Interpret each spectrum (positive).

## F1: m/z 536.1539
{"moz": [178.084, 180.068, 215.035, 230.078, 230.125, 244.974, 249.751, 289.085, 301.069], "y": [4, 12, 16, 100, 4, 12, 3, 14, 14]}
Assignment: Unknown. Retention time: 3.0 min.

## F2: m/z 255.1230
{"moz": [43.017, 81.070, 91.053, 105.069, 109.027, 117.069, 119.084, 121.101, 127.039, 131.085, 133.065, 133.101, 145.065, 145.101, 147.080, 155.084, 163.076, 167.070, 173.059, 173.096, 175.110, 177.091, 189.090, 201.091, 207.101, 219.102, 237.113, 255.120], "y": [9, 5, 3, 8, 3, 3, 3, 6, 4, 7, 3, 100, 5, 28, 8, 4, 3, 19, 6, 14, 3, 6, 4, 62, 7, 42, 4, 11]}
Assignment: Likely formula C13H18O5 ([M+H]+, ion C13H19O5+). Confidence 0.97. Retention time: 3.0 min.
Fragment ions: 43.017 = C2H3O+ | 81.070 = C6H9+ | 105.069 = C8H9+ | 121.101 = C9H13+ | 127.039 = C6H7O3+ | 131.085 = C10H11+ | 133.101 = C10H13+ | 145.065 = C10H9O+ | 145.101 = C11H13+ | 147.080 = C10H11O+ | 167.070 = C9H11O3+ | 173.059 = C11H9O2+ | 173.096 = C12H13O+ | 177.091 = C11H13O2+ | 201.091 = C13H13O2+ | 207.101 = C12H15O3+ | 219.102 = C13H15O3+ | 237.113 = C13H17O4+ | 255.120 = C13H19O5+ precursor

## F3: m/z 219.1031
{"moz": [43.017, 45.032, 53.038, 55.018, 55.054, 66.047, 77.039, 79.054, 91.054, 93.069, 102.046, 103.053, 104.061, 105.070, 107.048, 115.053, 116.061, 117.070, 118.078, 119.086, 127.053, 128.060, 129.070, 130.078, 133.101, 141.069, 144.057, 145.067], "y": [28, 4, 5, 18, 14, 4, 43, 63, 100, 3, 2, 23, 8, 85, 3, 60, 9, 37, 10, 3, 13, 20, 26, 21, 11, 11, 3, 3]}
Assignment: The ion is C13H15O3+. Confidence 0.98. Retention time: 3.0 min.
Fragment ions: 43.017 = C2H3O+ | 45.032 = C2H5O+ | 53.038 = C4H5+ | 55.018 = C3H3O+ | 55.054 = C4H7+ | 77.039 = C6H5+ | 79.054 = C6H7+ | 91.054 = C7H7+ | 103.053 = C8H7+ | 105.070 = C8H9+ | 115.053 = C9H7+ | 117.070 = C9H9+ | 118.078 = C9H10+• | 127.053 = C10H7+ | 129.070 = C10H9+ | 130.078 = C10H10+• | 133.101 = C10H13+ | 141.069 = C11H9+

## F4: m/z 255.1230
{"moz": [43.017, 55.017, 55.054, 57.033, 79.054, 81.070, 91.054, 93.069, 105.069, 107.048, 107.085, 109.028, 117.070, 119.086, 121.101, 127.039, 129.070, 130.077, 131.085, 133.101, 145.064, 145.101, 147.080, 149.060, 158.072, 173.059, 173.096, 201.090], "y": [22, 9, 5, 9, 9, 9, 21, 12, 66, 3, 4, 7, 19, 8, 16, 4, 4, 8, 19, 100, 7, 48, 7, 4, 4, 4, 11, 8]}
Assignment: Likely formula C13H18O5 ([M+H]+, ion C13H19O5+). Confidence 0.99. Retention time: 3.1 min.
Fragment ions: 43.017 = C2H3O+ | 55.017 = C3H3O+ | 55.054 = C4H7+ | 57.033 = C3H5O+ | 79.054 = C6H7+ | 81.070 = C6H9+ | 91.054 = C7H7+ | 93.069 = C7H9+ | 105.069 = C8H9+ | 107.085 = C8H11+ | 109.028 = C6H5O2+ | 117.070 = C9H9+ | 119.086 = C9H11+ | 121.101 = C9H13+ | 127.039 = C6H7O3+ | 131.085 = C10H11+ | 133.101 = C10H13+ | 145.064 = C10H9O+ | 145.101 = C11H13+ | 147.080 = C10H11O+ | 149.060 = C9H9O2+ | 173.059 = C11H9O2+ | 173.096 = C12H13O+ | 201.090 = C13H13O2+

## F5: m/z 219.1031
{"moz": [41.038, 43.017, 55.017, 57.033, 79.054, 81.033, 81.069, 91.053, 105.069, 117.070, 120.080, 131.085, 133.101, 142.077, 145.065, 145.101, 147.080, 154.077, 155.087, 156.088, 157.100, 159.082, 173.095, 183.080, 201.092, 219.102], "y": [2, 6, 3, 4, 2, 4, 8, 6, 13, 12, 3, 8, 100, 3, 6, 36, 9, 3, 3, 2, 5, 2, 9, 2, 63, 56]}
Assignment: The ion is C13H15O3+. Confidence 1.00. Retention time: 3.0 min.
Fragment ions: 43.017 = C2H3O+ | 57.033 = C3H5O+ | 81.069 = C6H9+ | 91.053 = C7H7+ | 105.069 = C8H9+ | 117.070 = C9H9+ | 131.085 = C10H11+ | 133.101 = C10H13+ | 145.065 = C10H9O+ | 145.101 = C11H13+ | 147.080 = C10H11O+ | 157.100 = C12H13+ | 173.095 = C12H13O+ | 201.092 = C13H13O2+ | 219.102 = C13H15O3+ precursor

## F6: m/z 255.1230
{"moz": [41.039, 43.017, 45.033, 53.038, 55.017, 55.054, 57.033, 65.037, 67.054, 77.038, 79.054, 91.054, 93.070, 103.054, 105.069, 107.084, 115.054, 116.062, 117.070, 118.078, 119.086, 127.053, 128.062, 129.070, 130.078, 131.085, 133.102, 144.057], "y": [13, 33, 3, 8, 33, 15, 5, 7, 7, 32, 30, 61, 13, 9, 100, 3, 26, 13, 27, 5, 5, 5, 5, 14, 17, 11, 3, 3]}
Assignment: Likely formula C13H18O5 ([M+H]+, ion C13H19O5+). Confidence 0.99. Retention time: 3.0 min.
Fragment ions: 41.039 = C3H5+ | 43.017 = C2H3O+ | 53.038 = C4H5+ | 55.017 = C3H3O+ | 55.054 = C4H7+ | 57.033 = C3H5O+ | 65.037 = C5H5+ | 67.054 = C5H7+ | 77.038 = C6H5+ | 79.054 = C6H7+ | 91.054 = C7H7+ | 93.070 = C7H9+ | 103.054 = C8H7+ | 105.069 = C8H9+ | 115.054 = C9H7+ | 116.062 = C9H8+• | 117.070 = C9H9+ | 119.086 = C9H11+ | 127.053 = C10H7+ | 129.070 = C10H9+ | 130.078 = C10H10+• | 131.085 = C10H11+

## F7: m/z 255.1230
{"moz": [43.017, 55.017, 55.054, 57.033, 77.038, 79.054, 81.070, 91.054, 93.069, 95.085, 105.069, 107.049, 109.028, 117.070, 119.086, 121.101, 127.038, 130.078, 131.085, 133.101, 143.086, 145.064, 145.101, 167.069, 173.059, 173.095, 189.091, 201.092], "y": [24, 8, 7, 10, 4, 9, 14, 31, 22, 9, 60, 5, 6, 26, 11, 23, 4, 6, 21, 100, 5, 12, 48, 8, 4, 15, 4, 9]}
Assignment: Likely formula C13H18O5 ([M+H]+, ion C13H19O5+). Confidence 0.99. Retention time: 3.0 min.
Fragment ions: 43.017 = C2H3O+ | 55.017 = C3H3O+ | 55.054 = C4H7+ | 57.033 = C3H5O+ | 77.038 = C6H5+ | 79.054 = C6H7+ | 81.070 = C6H9+ | 91.054 = C7H7+ | 93.069 = C7H9+ | 95.085 = C7H11+ | 105.069 = C8H9+ | 107.049 = C7H7O+ | 109.028 = C6H5O2+ | 117.070 = C9H9+ | 119.086 = C9H11+ | 121.101 = C9H13+ | 127.038 = C6H7O3+ | 131.085 = C10H11+ | 133.101 = C10H13+ | 143.086 = C11H11+ | 145.064 = C10H9O+ | 145.101 = C11H13+ | 167.069 = C9H11O3+ | 173.095 = C12H13O+ | 189.091 = C12H13O2+ | 201.092 = C13H13O2+

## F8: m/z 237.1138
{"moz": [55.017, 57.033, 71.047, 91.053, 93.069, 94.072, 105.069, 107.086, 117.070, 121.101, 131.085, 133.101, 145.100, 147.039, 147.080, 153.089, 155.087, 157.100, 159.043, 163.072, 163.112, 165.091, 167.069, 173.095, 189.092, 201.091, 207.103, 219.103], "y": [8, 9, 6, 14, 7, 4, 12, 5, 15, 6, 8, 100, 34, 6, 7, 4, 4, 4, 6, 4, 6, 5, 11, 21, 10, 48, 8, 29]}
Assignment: Likely formula C13H16O4 ([M+H]+, ion C13H17O4+). Confidence 0.89. Retention time: 3.0 min.
Fragment ions: 55.017 = C3H3O+ | 57.033 = C3H5O+ | 91.053 = C7H7+ | 93.069 = C7H9+ | 105.069 = C8H9+ | 107.086 = C8H11+ | 117.070 = C9H9+ | 121.101 = C9H13+ | 131.085 = C10H11+ | 133.101 = C10H13+ | 145.100 = C11H13+ | 147.080 = C10H11O+ | 159.043 = C10H7O2+ | 163.112 = C11H15O+ | 165.091 = C10H13O2+ | 167.069 = C9H11O3+ | 173.095 = C12H13O+ | 189.092 = C12H13O2+ | 201.091 = C13H13O2+ | 219.103 = C13H15O3+

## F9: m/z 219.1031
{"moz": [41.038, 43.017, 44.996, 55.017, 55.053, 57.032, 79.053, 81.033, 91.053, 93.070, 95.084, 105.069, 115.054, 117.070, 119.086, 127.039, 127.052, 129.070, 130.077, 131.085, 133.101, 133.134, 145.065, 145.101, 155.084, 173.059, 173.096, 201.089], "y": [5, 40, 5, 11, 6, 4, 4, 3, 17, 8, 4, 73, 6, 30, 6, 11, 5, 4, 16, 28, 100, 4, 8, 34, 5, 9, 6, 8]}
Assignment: The ion is C13H15O3+. Confidence 1.00. Retention time: 3.0 min.
Fragment ions: 41.038 = C3H5+ | 43.017 = C2H3O+ | 44.996 = CHO2+ | 55.017 = C3H3O+ | 55.053 = C4H7+ | 91.053 = C7H7+ | 93.070 = C7H9+ | 105.069 = C8H9+ | 115.054 = C9H7+ | 117.070 = C9H9+ | 119.086 = C9H11+ | 127.039 = C6H7O3+ | 129.070 = C10H9+ | 130.077 = C10H10+• | 131.085 = C10H11+ | 133.101 = C10H13+ | 145.065 = C10H9O+ | 145.101 = C11H13+ | 155.084 = C12H11+ | 173.059 = C11H9O2+ | 173.096 = C12H13O+

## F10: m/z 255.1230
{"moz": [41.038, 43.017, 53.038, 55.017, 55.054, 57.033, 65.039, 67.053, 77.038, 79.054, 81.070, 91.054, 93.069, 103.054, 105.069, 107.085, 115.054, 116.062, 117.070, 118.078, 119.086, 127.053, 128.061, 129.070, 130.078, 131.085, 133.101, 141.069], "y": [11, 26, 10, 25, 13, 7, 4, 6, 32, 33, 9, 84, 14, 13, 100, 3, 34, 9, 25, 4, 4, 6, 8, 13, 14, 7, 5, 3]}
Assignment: Likely formula C13H18O5 ([M+H]+, ion C13H19O5+). Confidence 0.99. Retention time: 3.1 min.
Fragment ions: 41.038 = C3H5+ | 43.017 = C2H3O+ | 53.038 = C4H5+ | 55.017 = C3H3O+ | 55.054 = C4H7+ | 57.033 = C3H5O+ | 65.039 = C5H5+ | 67.053 = C5H7+ | 77.038 = C6H5+ | 79.054 = C6H7+ | 81.070 = C6H9+ | 91.054 = C7H7+ | 93.069 = C7H9+ | 103.054 = C8H7+ | 105.069 = C8H9+ | 115.054 = C9H7+ | 117.070 = C9H9+ | 127.053 = C10H7+ | 129.070 = C10H9+ | 130.078 = C10H10+• | 131.085 = C10H11+ | 133.101 = C10H13+

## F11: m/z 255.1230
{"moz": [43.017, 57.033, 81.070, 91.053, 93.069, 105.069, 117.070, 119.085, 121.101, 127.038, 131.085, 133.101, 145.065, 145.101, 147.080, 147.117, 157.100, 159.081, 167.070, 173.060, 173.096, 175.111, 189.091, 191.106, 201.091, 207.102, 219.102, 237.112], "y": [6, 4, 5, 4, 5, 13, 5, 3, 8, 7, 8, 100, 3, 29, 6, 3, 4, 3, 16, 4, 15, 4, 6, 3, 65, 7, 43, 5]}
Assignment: Likely formula C13H18O5 ([M+H]+, ion C13H19O5+). Confidence 0.97. Retention time: 3.1 min.
Fragment ions: 43.017 = C2H3O+ | 81.070 = C6H9+ | 93.069 = C7H9+ | 105.069 = C8H9+ | 117.070 = C9H9+ | 121.101 = C9H13+ | 127.038 = C6H7O3+ | 131.085 = C10H11+ | 133.101 = C10H13+ | 145.101 = C11H13+ | 147.080 = C10H11O+ | 157.100 = C12H13+ | 167.070 = C9H11O3+ | 173.060 = C11H9O2+ | 173.096 = C12H13O+ | 189.091 = C12H13O2+ | 201.091 = C13H13O2+ | 207.102 = C12H15O3+ | 219.102 = C13H15O3+ | 237.112 = C13H17O4+

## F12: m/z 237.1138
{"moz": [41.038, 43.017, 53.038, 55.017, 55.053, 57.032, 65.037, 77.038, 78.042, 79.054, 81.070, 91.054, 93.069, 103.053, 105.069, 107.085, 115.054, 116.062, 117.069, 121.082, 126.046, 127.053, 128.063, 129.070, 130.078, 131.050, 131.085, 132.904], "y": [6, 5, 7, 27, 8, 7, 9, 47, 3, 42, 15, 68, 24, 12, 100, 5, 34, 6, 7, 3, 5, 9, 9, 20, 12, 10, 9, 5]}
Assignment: Likely formula C13H16O4 ([M+H]+, ion C13H17O4+). Confidence 0.88. Retention time: 3.1 min.
Fragment ions: 41.038 = C3H5+ | 43.017 = C2H3O+ | 53.038 = C4H5+ | 55.017 = C3H3O+ | 55.053 = C4H7+ | 57.032 = C3H5O+ | 65.037 = C5H5+ | 77.038 = C6H5+ | 79.054 = C6H7+ | 81.070 = C6H9+ | 91.054 = C7H7+ | 93.069 = C7H9+ | 103.053 = C8H7+ | 105.069 = C8H9+ | 107.085 = C8H11+ | 115.054 = C9H7+ | 117.069 = C9H9+ | 127.053 = C10H7+ | 129.070 = C10H9+ | 130.078 = C10H10+• | 131.050 = C9H7O+ | 131.085 = C10H11+

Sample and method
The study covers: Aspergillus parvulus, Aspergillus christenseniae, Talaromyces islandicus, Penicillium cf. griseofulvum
Acquired on: 6545 Q-TOF LC/MS
Dataset: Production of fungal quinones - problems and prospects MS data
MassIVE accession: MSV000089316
